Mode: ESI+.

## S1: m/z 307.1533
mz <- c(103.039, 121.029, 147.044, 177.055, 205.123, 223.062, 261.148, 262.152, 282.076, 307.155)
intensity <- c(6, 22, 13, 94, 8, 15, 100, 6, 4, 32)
annotation <- c("C4H7O3+", "C7H5O2+", "C9H7O2+", "C10H9O3+", "C13H17O2+", NA, "C16H21O3+ (loss of CH2O2)", NA, NA, "C17H23O5+ precursor")
Annotation: Composition C17H23O5+; not identified further. Estimated probability 0.99. Retention 4.4 min.

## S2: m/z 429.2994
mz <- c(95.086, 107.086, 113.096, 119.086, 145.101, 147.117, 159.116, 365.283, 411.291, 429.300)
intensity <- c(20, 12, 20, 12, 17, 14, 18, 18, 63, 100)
annotation <- c("C7H11+", "C8H11+", NA, "C9H11+", "C11H13+", "C11H15+", "C12H15+", NA, "C27H39O3+ (loss of H2O)", "C27H41O4+ precursor")
Annotation: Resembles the [M+H-2H2O]+ spectrum of 3-alpha-7-beta-12-keto (CC(CCC(=O)O)C1CCC2C3C(O)CC4CC(O)CCC4(C)C3CC(=O)C12C, m/z 371.2581); the precursor differs by +C3H6O. That gives C27H41O4+. The scaffold is a hypothesis. Retention 4.6 min.

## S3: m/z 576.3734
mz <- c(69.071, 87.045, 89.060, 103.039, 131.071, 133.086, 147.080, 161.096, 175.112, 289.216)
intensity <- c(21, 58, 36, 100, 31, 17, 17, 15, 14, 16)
annotation <- c("C5H9+", "C4H7O2+", "C4H9O2+", "C4H7O3+", "C6H11O3+", "C6H13O3+", "C10H11O+", "C11H13O+", "C12H15O+", "C19H29O2+")
Annotation: Likely formula C29H50O10 ([M+NH4]+, ion C29H54NO10+). Estimated probability 0.93. Retention 5.2 min.

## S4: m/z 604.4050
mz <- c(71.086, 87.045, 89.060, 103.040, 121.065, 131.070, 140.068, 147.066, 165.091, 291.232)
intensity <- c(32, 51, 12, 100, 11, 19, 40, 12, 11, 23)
annotation <- c("C5H11+", "C4H7O2+", "C4H9O2+", "C4H7O3+", "C8H9O+", "C6H11O3+", NA, "C6H11O4+", "C10H13O2+", "C19H31O2+")
Annotation: Likely formula C31H54O10 ([M+NH4]+, ion C31H58NO10+). Estimated probability 0.97. Retention 6.8 min.
Chance of each structure for C31H54O10 [M+NH4]+: CCCCCCCCCc1ccc(OCCOCCOCCOCCOCCOCCOCCOCC(=O)O)cc1: 50%; CCC(C)CCC(CC)c1ccc(OCCOCCOCCOCCOCCOCCOCCOCC(=O)O)cc1: 7%; none of these: 43%

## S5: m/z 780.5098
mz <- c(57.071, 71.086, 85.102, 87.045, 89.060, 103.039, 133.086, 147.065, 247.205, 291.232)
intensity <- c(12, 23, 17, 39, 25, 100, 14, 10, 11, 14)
annotation <- c("C4H9+", "C5H11+", "C6H13+", "C4H7O2+", "C4H9O2+", "C4H7O3+", "C6H13O3+", "C6H11O4+", NA, "C19H31O2+")
Annotation: Likely formula C39H70O14 ([M+NH4]+, ion C39H74NO14+). Likely class: Phenol ethers. Estimated probability 0.98. Retention 6.8 min.
Chance of each structure for C39H70O14 [M+NH4]+: CCCCCCCCCc1ccc(OCCOCCOCCOCCOCCOCCOCCOCCOCCOCCOCCOCC(=O)O)cc1: 43%; CCC(C)CCC(CC)c1ccc(OCCOCCOCCOCCOCCOCCOCCOCCOCCOCCOCCOCC(=O)O)cc1: 6%; none of these: 51%

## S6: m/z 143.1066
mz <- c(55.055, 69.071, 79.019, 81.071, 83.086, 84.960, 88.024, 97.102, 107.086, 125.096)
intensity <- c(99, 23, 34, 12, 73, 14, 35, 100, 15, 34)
annotation <- c("C4H7+ (loss of C4H8O2)", "C5H9+ (loss of C3H6O2)", NA, "C6H9+ (loss of C2H6O2)", "C6H11+ (loss of C2H4O2)", NA, NA, "C7H13+ (loss of CH2O2)", "C8H11+ (loss of 2 H2O)", "C8H13O+ (loss of H2O)")
Annotation: Likely formula C8H14O2 ([M+H]+, ion C8H15O2+). Estimated probability 0.95. Retention 7.0 min.
Chance of each structure for C8H14O2 [M+H]+: CCCC1CCCC(=O)O1: 26%; gamma-Octanolactone, CCCCC1CCC(=O)O1: 13%; 6,6-dimethyloxepan-2-one, CC1(C)CCCC(=O)OC1: 3%; none of these: 58%

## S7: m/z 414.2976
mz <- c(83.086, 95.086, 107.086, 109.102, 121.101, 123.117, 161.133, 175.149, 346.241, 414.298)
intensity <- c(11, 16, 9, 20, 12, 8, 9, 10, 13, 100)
annotation <- c("C6H11+", "C7H11+", "C8H11+", "C8H13+", "C9H13+", "C9H15+", "C12H17+", "C13H19+", NA, "C24H41NNaO3+ precursor")
Annotation: Likely formula C24H41NO3 ([M+Na]+, ion C24H41NNaO3+). This ion alone may not settle the call. Estimated probability 0.92. Retention 7.0 min.

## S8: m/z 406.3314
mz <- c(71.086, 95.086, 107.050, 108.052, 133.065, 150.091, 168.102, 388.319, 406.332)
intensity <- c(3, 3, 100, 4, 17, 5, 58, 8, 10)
annotation <- c("C5H11+", "C7H11+", "C7H7O+", NA, NA, NA, "C9H14NO2+", NA, "C25H44NO3+ precursor")
Annotation: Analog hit: 3-hydroxyoctadecanoyl 3-methoxytyramine | CCCCCCCCCCCCCCCC(O)CC(=O)NCCc1ccc(O)c(OC)c1 | [M+H]+ | delta -44.0262 | -C2H4O. That gives C25H43NO3 ([M+H]+). The link is tentative. Retention 7.3 min.

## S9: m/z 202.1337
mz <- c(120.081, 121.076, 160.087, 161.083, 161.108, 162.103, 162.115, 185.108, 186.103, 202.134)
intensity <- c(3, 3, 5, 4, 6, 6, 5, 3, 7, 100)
annotation <- c("C8H10N+ (loss of C4H6N2)", "C7H9N2+ (loss of C5H7N)", "C9H10N3+ (loss of C3H6)", NA, "C10H13N2+ (loss of C2H3N)", "C9H12N3+ (loss of C3H4)", "C10H14N2+•", "C12H13N2+ (loss of NH3)", "C11H12N3+ (loss of CH4)", "C12H16N3+ precursor")
Annotation: Composition C12H16N3+; not identified further. Estimated probability 0.92. Retention 11.8 min.

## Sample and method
Organism or sample type: Rattus norvegicus
MS platform: Q Exactive
Extract: methanol-water methanol-water (1:1)
Strain: Sprague Dawley
Sleep: ad libitum
Treatment: prebiotic diet (GOS and polydextrose)
Time: time point 3
Latitude and longitude as deposited: 42.06 N, 87.67 W
Method: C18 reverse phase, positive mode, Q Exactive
Material: feces
Dataset: ONR Primary - Stool and Plasma
Keywords: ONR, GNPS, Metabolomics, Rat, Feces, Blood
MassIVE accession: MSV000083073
